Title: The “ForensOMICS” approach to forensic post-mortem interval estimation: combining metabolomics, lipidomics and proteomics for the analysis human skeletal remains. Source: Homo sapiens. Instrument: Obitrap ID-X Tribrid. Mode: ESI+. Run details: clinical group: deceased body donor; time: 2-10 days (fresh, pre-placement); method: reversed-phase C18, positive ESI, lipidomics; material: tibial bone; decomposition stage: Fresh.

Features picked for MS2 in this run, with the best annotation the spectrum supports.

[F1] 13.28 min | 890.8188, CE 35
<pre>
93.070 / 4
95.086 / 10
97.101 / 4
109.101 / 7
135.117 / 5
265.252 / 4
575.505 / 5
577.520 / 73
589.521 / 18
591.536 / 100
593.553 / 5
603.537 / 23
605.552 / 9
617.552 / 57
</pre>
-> [M+NH4]+ of TG 53:2, C56H104O6 (rule-based lipid annotation).
Peaks:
  617.552: C40H73O4+
  605.552: C39H73O4+
  603.537: C39H71O4+
  593.553: C38H73O4+
  591.536: C38H71O4+
  589.521: C38H69O4+
  577.520: C37H69O4+
  575.505: C37H67O4+
  265.252: C18H33O+
  109.101: C8H13+
  97.101: C7H13+
  95.086: C7H11+

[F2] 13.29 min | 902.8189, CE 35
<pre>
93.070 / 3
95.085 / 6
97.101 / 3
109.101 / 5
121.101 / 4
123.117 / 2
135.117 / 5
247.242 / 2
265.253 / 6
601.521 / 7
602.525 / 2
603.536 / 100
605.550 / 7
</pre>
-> triacylglycerol; TG 54:3; C57H104O6; [M+NH4]+. Sum composition; the individual chains are not resolved.
Peaks:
  605.550: C39H73O4+
  603.536: C39H71O4+
  601.521: C39H69O4+
  265.253: C18H33O+
  109.101: C8H13+
  95.085: C7H11+

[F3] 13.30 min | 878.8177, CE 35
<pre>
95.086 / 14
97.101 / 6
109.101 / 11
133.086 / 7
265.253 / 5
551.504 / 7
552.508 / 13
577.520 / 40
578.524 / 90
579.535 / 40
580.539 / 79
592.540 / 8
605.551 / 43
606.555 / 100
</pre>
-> [M+NH4]+ of TG 52:1, C55H104O6 (rule-based lipid annotation). Sum composition; the individual chains are not resolved.
Peaks:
  605.551: C39H73O4+
  579.535: C37H71O4+
  577.520: C37H69O4+
  551.504: C35H67O4+
  265.253: C18H33O+
  109.101: C8H13+
  97.101: C7H13+
  95.086: C7H11+

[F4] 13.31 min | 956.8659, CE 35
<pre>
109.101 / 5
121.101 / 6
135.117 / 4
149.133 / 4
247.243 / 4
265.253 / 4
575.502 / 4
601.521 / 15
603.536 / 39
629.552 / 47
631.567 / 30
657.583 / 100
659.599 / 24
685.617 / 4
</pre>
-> triacylglycerol; TG 58:4; C61H110O6; [M+NH4]+.
Peaks:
  659.599: C43H79O4+
  657.583: C43H77O4+
  631.567: C41H75O4+
  629.552: C41H73O4+
  603.536: C39H71O4+
  601.521: C39H69O4+
  575.502: C37H67O4+
  265.253: C18H33O+
  247.243: C18H31+
  109.101: C8H13+

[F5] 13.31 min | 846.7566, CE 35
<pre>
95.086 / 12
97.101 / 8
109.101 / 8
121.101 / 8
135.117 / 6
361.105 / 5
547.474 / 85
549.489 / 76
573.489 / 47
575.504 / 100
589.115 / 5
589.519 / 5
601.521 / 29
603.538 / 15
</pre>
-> [M+NH4]+ of TG 50:3, C53H96O6 (rule-based lipid annotation).
Peaks:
  601.521: C39H69O4+
  589.519: C38H69O4+
  575.504: C37H67O4+
  573.489: C37H65O4+
  549.489: C35H65O4+
  547.474: C35H63O4+
  109.101: C8H13+
  97.101: C7H13+
  95.086: C7H11+

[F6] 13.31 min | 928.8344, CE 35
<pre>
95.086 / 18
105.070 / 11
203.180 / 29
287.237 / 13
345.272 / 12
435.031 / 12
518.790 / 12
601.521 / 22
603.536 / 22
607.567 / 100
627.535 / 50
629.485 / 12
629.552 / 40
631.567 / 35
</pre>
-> Lipid: TG 56:4 (C59H106O6, [M+NH4]+).
Peaks:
  631.567: C41H75O4+
  629.552: C41H73O4+
  627.535: C41H71O4+
  607.567: C39H75O4+
  603.536: C39H71O4+
  601.521: C39H69O4+
  287.237: C20H31O+
  203.180: C15H23+
  105.070: C8H9+
  95.086: C7H11+

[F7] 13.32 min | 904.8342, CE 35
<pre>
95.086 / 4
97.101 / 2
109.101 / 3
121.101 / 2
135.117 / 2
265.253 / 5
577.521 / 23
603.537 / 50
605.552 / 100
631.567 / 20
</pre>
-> [M+NH4]+ of TG 54:2, C57H106O6 (rule-based lipid annotation). Sum composition; the individual chains are not resolved.
Peaks:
  631.567: C41H75O4+
  605.552: C39H73O4+
  603.537: C39H71O4+
  577.521: C37H69O4+
  265.253: C18H33O+
  95.086: C7H11+

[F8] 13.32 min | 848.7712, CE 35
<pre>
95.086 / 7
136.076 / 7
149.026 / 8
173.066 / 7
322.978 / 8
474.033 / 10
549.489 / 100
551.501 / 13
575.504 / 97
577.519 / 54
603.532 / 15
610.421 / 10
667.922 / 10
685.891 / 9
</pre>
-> [M+NH4]+ of TG 50:2, C53H98O6 (rule-based lipid annotation). Only the total of carbons and double bonds is known.
Peaks:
  577.519: C37H69O4+
  575.504: C37H67O4+
  549.489: C35H65O4+
  136.076: C8H10NO+
  95.086: C7H11+

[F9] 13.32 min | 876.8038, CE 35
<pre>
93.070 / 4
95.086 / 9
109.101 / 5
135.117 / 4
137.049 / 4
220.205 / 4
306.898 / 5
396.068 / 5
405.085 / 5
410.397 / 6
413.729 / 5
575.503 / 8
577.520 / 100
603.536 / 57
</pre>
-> [M+NH4]+ of TG 52:2, C55H102O6 (rule-based lipid annotation).
Peaks:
  603.536: C39H71O4+
  577.520: C37H69O4+
  575.503: C37H67O4+
  109.101: C8H13+
  95.086: C7H11+

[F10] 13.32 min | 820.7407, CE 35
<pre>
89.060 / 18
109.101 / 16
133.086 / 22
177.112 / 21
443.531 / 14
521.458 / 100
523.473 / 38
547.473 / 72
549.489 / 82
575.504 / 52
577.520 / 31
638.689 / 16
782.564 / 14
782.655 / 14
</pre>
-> Likely formula C51H94O6 ([M+NH4]+, ion C51H98NO6+). Class: Glycerolipids. Estimated probability 0.92.
Peaks:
  577.520: C37H69O4+
  575.504: C37H67O4+
  549.489: C35H65O4+
  547.473: C35H63O4+
  523.473: C33H63O4+
  521.458: C33H61O4+
  109.101: C8H13+

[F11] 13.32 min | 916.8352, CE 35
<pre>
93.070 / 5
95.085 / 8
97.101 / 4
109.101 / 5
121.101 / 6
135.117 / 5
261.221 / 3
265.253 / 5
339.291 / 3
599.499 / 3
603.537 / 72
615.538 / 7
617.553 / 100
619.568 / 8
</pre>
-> Level 3: TG 55:3 | C58H106O6 | [M+NH4]+.
Peaks:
  619.568: C40H75O4+
  617.553: C40H73O4+
  615.538: C40H71O4+
  603.537: C39H71O4+
  265.253: C18H33O+
  109.101: C8H13+
  95.085: C7H11+
  93.070: C7H9+

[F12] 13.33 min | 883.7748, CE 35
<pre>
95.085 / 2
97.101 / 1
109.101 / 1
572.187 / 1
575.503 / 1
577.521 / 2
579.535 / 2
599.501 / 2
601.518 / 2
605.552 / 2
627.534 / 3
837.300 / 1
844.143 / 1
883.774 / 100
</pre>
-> Likely formula C55H104O6 ([M+Na]+, ion C55H104NaO6+). Class: Glycerolipids. Estimated probability 0.94.
Peaks:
  883.774: precursor
  627.534: C39H72NaO4+
  605.552: C39H73O4+
  599.501: C37H68NaO4+
  577.521: C37H69O4+
  109.101: C8H13+
  97.101: C7H13+
  95.085: C7H11+

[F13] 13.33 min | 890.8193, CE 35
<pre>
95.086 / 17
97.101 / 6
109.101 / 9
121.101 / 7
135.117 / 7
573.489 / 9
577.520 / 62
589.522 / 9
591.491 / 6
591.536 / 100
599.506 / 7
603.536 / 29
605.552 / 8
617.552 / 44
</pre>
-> Lipid: TG 53:2 (C56H104O6, [M+NH4]+). Only the total of carbons and double bonds is known.
Peaks:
  617.552: C40H73O4+
  605.552: C39H73O4+
  603.536: C39H71O4+
  591.536: C38H71O4+
  589.522: C38H69O4+
  577.520: C37H69O4+
  109.101: C8H13+
  97.101: C7H13+
  95.086: C7H11+

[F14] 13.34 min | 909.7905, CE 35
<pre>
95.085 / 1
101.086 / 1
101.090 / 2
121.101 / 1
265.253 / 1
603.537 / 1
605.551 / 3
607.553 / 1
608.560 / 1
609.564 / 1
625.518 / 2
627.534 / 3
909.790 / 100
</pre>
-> Likely formula C57H106O6 ([M+Na]+, ion C57H106NaO6+). Class: Glycerolipids. Estimated probability 0.93.
Peaks:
  909.790: precursor
  625.518: C39H70NaO4+
  605.551: C39H73O4+
  603.537: C39H71O4+
  265.253: C18H33O+
  95.085: C7H11+

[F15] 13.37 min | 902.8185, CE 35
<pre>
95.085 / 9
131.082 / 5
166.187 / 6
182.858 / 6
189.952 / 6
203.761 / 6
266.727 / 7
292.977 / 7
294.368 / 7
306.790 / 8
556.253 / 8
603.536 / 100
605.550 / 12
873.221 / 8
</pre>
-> [M+NH4]+ of TG 54:3, C57H104O6 (rule-based lipid annotation).
Peaks:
  605.550: C39H73O4+
  603.536: C39H71O4+
  95.085: C7H11+

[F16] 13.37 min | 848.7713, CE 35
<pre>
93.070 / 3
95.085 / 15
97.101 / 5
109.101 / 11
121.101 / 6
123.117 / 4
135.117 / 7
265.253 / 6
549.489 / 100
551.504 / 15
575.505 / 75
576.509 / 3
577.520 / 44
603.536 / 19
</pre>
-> [M+NH4]+ of TG 50:2, C53H98O6 (rule-based lipid annotation). Sum composition; the individual chains are not resolved.
Peaks:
  603.536: C39H71O4+
  577.520: C37H69O4+
  575.505: C37H67O4+
  551.504: C35H67O4+
  549.489: C35H65O4+
  265.253: C18H33O+
  123.117: C9H15+
  109.101: C8H13+
  97.101: C7H13+
  95.085: C7H11+

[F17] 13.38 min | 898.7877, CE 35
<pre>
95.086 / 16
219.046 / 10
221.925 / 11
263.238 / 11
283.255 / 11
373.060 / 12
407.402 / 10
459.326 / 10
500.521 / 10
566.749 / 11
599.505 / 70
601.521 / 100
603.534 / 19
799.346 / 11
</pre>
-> The ion is C55H105NNaO6+. This ion alone may not settle the call. Estimated probability 0.94.
Peaks:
  601.521: C39H69O4+
  500.521: C35H66N+
  95.086: C7H11+

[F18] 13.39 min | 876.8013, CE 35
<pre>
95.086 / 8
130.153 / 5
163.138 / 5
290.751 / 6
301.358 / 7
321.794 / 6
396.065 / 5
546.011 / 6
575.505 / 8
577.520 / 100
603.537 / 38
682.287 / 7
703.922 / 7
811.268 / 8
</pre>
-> triacylglycerol; TG 52:2; C55H102O6; [M+NH4]+. Only the total of carbons and double bonds is known.
Peaks:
  603.537: C39H71O4+
  577.520: C37H69O4+
  575.505: C37H67O4+
  95.086: C7H11+

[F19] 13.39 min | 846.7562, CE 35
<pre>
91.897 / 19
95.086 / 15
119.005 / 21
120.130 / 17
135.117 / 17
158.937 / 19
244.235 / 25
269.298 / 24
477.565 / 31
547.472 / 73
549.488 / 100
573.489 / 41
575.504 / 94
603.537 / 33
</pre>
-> [M+NH4]+ of TG 50:3, C53H96O6 (rule-based lipid annotation).
Peaks:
  603.537: C39H71O4+
  575.504: C37H67O4+
  573.489: C37H65O4+
  549.488: C35H65O4+
  547.472: C35H63O4+
  95.086: C7H11+

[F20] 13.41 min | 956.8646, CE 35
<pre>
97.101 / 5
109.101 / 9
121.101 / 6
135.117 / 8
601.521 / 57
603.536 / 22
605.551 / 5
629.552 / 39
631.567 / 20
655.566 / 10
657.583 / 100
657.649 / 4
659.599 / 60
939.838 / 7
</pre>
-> Level 3: TG 58:4 | C61H110O6 | [M+NH4]+.
Peaks:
  939.838: C61H111O6+ (NH3 lost)
  659.599: C43H79O4+
  657.583: C43H77O4+
  655.566: C43H75O4+
  631.567: C41H75O4+
  629.552: C41H73O4+
  605.551: C39H73O4+
  603.536: C39H71O4+
  601.521: C39H69O4+
  109.101: C8H13+
  97.101: C7H13+

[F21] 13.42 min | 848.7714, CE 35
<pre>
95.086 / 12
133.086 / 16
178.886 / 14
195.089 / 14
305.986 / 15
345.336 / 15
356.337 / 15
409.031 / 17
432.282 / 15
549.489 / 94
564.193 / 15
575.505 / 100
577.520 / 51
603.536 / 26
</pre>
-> Level 3: TG 50:2 | C53H98O6 | [M+NH4]+. Sum composition; the individual chains are not resolved.
Peaks:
  603.536: C39H71O4+
  577.520: C37H69O4+
  575.505: C37H67O4+
  549.489: C35H65O4+
  345.336: C21H45O3+
  195.089: C10H13NO3+•
  95.086: C7H11+

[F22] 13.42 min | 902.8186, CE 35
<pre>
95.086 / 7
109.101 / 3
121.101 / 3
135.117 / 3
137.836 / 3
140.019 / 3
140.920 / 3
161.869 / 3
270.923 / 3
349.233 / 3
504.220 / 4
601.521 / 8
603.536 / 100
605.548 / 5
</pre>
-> [M+NH4]+ of TG 54:3, C57H104O6 (rule-based lipid annotation).
Peaks:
  603.536: C39H71O4+
  601.521: C39H69O4+
  95.086: C7H11+

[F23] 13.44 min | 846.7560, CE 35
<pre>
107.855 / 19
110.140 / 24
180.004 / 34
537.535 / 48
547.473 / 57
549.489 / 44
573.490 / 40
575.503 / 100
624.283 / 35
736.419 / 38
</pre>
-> [M+NH4]+ of TG 50:3, C53H96O6 (rule-based lipid annotation). Sum composition; the individual chains are not resolved.
Peaks:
  575.503: C37H67O4+
  573.490: C37H65O4+
  549.489: C35H65O4+
  547.473: C35H63O4+

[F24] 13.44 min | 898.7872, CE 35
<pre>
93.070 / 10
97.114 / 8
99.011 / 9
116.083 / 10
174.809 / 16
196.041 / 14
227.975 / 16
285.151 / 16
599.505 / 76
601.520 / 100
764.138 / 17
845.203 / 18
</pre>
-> Likely formula C57H100O6 ([M+NH4]+, ion C57H104NO6+). Estimated probability 1.00.
Peaks:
  601.520: C39H69O4+
  599.505: C39H67O4+
  285.151: C21H19N+•
  93.070: C7H9+

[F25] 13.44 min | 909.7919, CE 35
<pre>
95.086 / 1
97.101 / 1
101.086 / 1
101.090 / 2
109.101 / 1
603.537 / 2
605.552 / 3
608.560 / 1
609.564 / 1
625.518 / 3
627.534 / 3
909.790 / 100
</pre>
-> Likely formula C57H106O6 ([M+Na]+, ion C57H106NaO6+). Estimated probability 0.93.
Peaks:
  909.790: precursor
  625.518: C39H70NaO4+
  605.552: C39H73O4+
  603.537: C39H71O4+
  109.101: C8H13+
  97.101: C7H13+
  95.086: C7H11+

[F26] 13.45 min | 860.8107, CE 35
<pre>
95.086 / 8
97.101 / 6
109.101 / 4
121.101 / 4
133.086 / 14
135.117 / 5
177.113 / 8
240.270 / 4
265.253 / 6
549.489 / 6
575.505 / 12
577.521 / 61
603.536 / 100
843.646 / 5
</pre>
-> Likely formula C55H102O5 ([M+NH4]+, ion C55H106NO5+). Estimated probability 0.96.
Peaks:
  603.536: C39H71O4+
  577.521: C37H69O4+
  575.505: C37H67O4+
  549.489: C35H65O4+
  265.253: C18H33O+
  240.270: C16H34N+
  109.101: C8H13+
  97.101: C7H13+
  95.086: C7H11+

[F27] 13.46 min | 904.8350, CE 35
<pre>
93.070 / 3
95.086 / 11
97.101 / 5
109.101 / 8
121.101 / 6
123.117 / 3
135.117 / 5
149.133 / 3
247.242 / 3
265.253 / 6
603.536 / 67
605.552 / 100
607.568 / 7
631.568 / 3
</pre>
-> Lipid: TG 54:2 (C57H106O6, [M+NH4]+).
Peaks:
  607.568: C39H75O4+
  605.552: C39H73O4+
  603.536: C39H71O4+
  265.253: C18H33O+
  109.101: C8H13+
  97.101: C7H13+
  95.086: C7H11+

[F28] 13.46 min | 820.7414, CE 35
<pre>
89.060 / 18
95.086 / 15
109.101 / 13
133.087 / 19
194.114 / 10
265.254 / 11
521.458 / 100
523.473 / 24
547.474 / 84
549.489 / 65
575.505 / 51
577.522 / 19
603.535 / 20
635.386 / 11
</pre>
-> [M+NH4]+ of TG 48:2, C51H94O6 (rule-based lipid annotation). Only the total of carbons and double bonds is known.
Peaks:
  603.535: C39H71O4+
  575.505: C37H67O4+
  549.489: C35H65O4+
  547.474: C35H63O4+
  523.473: C33H63O4+
  521.458: C33H61O4+
  265.254: C18H33O+
  109.101: C8H13+
  95.086: C7H11+

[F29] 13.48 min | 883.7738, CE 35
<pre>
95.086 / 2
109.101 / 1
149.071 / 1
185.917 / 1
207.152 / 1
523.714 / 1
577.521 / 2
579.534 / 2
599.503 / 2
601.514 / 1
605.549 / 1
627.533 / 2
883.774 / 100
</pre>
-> Likely formula C55H104O6 ([M+Na]+, ion C55H104NaO6+). Class: Glycerolipids. Estimated probability 0.93.
Peaks:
  883.774: precursor
  627.533: C39H72NaO4+
  599.503: C37H68NaO4+
  577.521: C37H69O4+
  109.101: C8H13+
  95.086: C7H11+

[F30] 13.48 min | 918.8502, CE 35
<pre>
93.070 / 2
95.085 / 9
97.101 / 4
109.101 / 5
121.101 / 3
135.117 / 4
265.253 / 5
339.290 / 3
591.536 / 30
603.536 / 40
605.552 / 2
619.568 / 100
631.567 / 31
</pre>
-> Likely formula C58H108O6 ([M+NH4]+, ion C58H112NO6+). Class: Glycerolipids. Estimated probability 0.95.
Peaks:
  631.567: C41H75O4+
  619.568: C40H75O4+
  603.536: C39H71O4+
  591.536: C38H71O4+
  265.253: C18H33O+
  109.101: C8H13+
  95.085: C7H11+
